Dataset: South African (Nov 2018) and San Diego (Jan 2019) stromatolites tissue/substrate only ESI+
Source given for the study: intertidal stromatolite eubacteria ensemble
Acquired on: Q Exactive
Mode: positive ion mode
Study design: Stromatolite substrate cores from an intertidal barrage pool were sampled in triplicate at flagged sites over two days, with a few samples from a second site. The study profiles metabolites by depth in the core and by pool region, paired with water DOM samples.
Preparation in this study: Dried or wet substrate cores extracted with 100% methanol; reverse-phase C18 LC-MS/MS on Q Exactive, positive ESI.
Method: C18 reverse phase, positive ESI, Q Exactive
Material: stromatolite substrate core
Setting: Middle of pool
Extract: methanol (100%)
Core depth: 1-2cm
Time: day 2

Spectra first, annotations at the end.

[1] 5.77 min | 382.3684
(79.0544,5)(C6H7+) (80.9972,4) (81.0700,15)(C6H9+) (83.0853,5)(C6H11+) (93.0700,12)(C7H9+) (95.0856,10)(C7H11+) (97.1005,5)(C7H13+) (109.1015,8)(C8H13+) (119.0866,4) (121.1012,10)(C9H13+) (187.1005,5) (343.6934,5) (346.3448,6) (364.3571,100)(C24H46NO+ (loss of H2O)) (382.3687,35)(precursor)
[2] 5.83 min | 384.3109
(81.0702,3) (86.1100,2) (95.0856,8)(C7H11+) (97.1018,3) (99.0805,11)(C6H11O+) (107.0858,4) (121.1019,3) (133.1018,3) (135.0801,3) (147.1170,4) (149.1330,3) (159.1708,3) (163.1115,4) (165.1278,32)(C11H17O+) (173.1335,3) (177.1276,5)(C12H17O+) (181.1590,8)(C12H21O+) (261.2211,9) (279.2318,5)(C18H31O2+) (289.1854,5) (289.2163,78)(C19H29O2+ (loss of C3H13NO2)) (307.2257,15)(C19H31O3+ (loss of C3H11NO)) (310.3344,2) (321.2426,100)(C20H33O3+ (loss of C2H9NO)) (366.3755,3)
[3] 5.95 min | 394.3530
(85.1014,25)(C6H13+) (89.0598,100) (107.0702,7)(C4H11O3+) (133.0860,48) (151.0970,6)(C6H15O4+) (158.1889,5) (177.1122,18) (192.2460,5) (195.1225,80)(C8H19O5+) (252.7937,5) (334.8933,5) (377.3266,37)(C21H45O5+ (loss of NH3))
[4] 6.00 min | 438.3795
(83.0857,2) (85.1013,29)(C6H13+) (89.0598,100) (97.1015,3) (99.1169,3) (113.1321,4) (117.0912,3) (127.1481,2) (133.0859,63) (151.0967,7)(C6H15O4+) (177.1125,13) (195.1229,6)(C8H19O5+) (219.1190,2) (239.1492,40)(C10H23O6+) (271.2634,4) (315.2886,2) (421.3520,32)(C23H49O6+ (loss of NH3))
[5] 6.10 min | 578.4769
(81.0700,50)(C6H9+) (82.0733,12) (83.0856,53)(C6H11+) (84.0893,7) (95.0855,56)(C7H11+) (96.0889,9) (97.1013,77)(C7H13+) (98.1045,15) (109.1012,39)(C8H13+) (110.1048,15) (111.1172,35)(C8H15+) (112.1203,10) (121.1012,6)(C9H13+) (123.1170,26)(C9H15+) (124.1197,9) (125.1327,15)(C9H17+) (126.1362,7) (135.1164,11)(C10H15+) (137.1326,16)(C10H17+) (362.3874,11) (367.3208,8)(C23H43O3+) (379.3921,11)(C26H51O+) (380.3977,42) (507.2665,6) (526.1792,6) (542.4584,7)(C35H60NO3+ (loss of 2 H2O)) (560.4677,15)(C35H62NO4+ (loss of H2O)) (578.4779,100)(precursor)
[6] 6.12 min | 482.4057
(85.1013,14)(C6H13+) (89.0598,100) (101.0329,4) (133.0861,52) (177.1125,21) (195.1232,6)(C8H19O5+) (225.0487,4) (234.1991,4) (262.8111,5) (270.0348,5) (271.2659,5) (283.1745,28)(C12H27O7+) (465.3783,10)(C25H53O7+ (loss of NH3))
[7] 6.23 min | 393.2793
(79.0545,33)(C6H7+) (81.0701,61)(C6H9+) (91.0543,28)(C7H7+) (93.0701,88)(C7H9+) (95.0492,59)(C6H7O+) (95.0855,61)(C7H11+) (97.0650,22)(C6H9O+) (105.0700,88)(C8H9+) (107.0856,68)(C8H11+) (109.1013,33)(C8H13+) (119.0856,100)(C9H11+) (121.0648,29)(C8H9O+) (121.1012,64)(C9H13+) (131.0857,43)(C10H11+) (133.1010,81)(C10H13+) (135.1168,29)(C10H15+) (143.0856,39)(C11H11+) (145.1012,88)(C11H13+) (147.1167,41)(C11H15+) (157.1017,87)(C12H13+) (159.1169,66)(C12H15+) (161.0964,28)(C11H13O+) (169.1006,30)(C13H13+) (171.1170,26)(C13H15+) (173.1320,24)(C13H17+) (175.1485,30)(C13H19+) (183.1172,28)(C14H15+) (197.1319,32)(C15H17+)
[8] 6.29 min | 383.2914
(93.0702,2) (96.0444,2) (111.0442,3) (121.1013,16)(C9H13+) (125.0599,3) (131.0855,3) (134.0964,14)(C9H12N+) (148.1122,11)(C10H14N+) (149.0965,14)(C10H13O+) (158.0966,2) (166.1224,10)(C10H16NO+) (167.1066,22)(C10H15O2+) (176.1069,23)(C11H14NO+) (194.1176,100)(C11H16NO2+) (212.1283,78)(C11H18NO3+) (254.1394,4)(C13H20NO4+) (324.2533,9)(C19H34NO3+ (loss of C2H5NO))

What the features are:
1 (382.3684): Likely formula C24H47NO2 ([M+H]+, ion C24H48NO2+).
2 (384.3109): Likely formula C22H38O4 ([M+NH4]+, ion C22H42NO4+).
3 (394.3530): Likely formula C21H44O5 ([M+NH4]+, ion C21H48NO5+). Likely class: Organooxygen compounds. Estimated probability 0.95.
Structure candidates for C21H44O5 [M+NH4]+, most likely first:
2-[2-[2-(2-tridecoxyethoxy)ethoxy]ethoxy]ethanol, CCCCCCCCCCCCCOCCOCCOCCOCCO (13%)
2-[2-[2-(2-tridecan-7-yloxyethoxy)ethoxy]ethoxy]ethanol, CCCCCCC(CCCCCC)OCCOCCOCCOCCO (6%)
CCCCCCCCCCCC(C)OCCOCCOCCOCCO (in silico) (4%)
other (77%)
4 (438.3795): Likely formula C23H48O6 ([M+NH4]+, ion C23H52NO6+). Likely class: Organooxygen compounds. Estimated probability 0.99.
Structure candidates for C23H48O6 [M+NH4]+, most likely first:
2-[2-[2-[2-(2-tridecoxyethoxy)ethoxy]ethoxy]ethoxy]ethanol, CCCCCCCCCCCCCOCCOCCOCCOCCOCCO (30%)
other (70%)
5 (578.4769): Level 4: C35H64NO5+.
6 (482.4057): Likely formula C25H52O7 ([M+NH4]+, ion C25H56NO7+). Likely class: Organooxygen compounds.
Structure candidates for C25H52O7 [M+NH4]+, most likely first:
CCCCCCCCCCCCCOCCOCCOCCOCCOCCOCCO (28%)
CCCCCCCCCCCC(C)OCCOCCOCCOCCOCCOCCO (in silico) (6%)
other (66%)
7 (393.2793): Likely formula C27H36O2 ([M+H]+, ion C27H37O2+).
Structure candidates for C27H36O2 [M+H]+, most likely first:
3-hydroxy-10'-apo-alpha-carotenal, CC(C=CC=O)=CC=CC=C(C)C=CC=C(C)C=CC1C(C)=CC(O)CC1(C)C (37%)
other (63%)
8 (383.2914): Likely formula C21H35NO4 ([M+NH4]+, ion C21H39N2O4+).
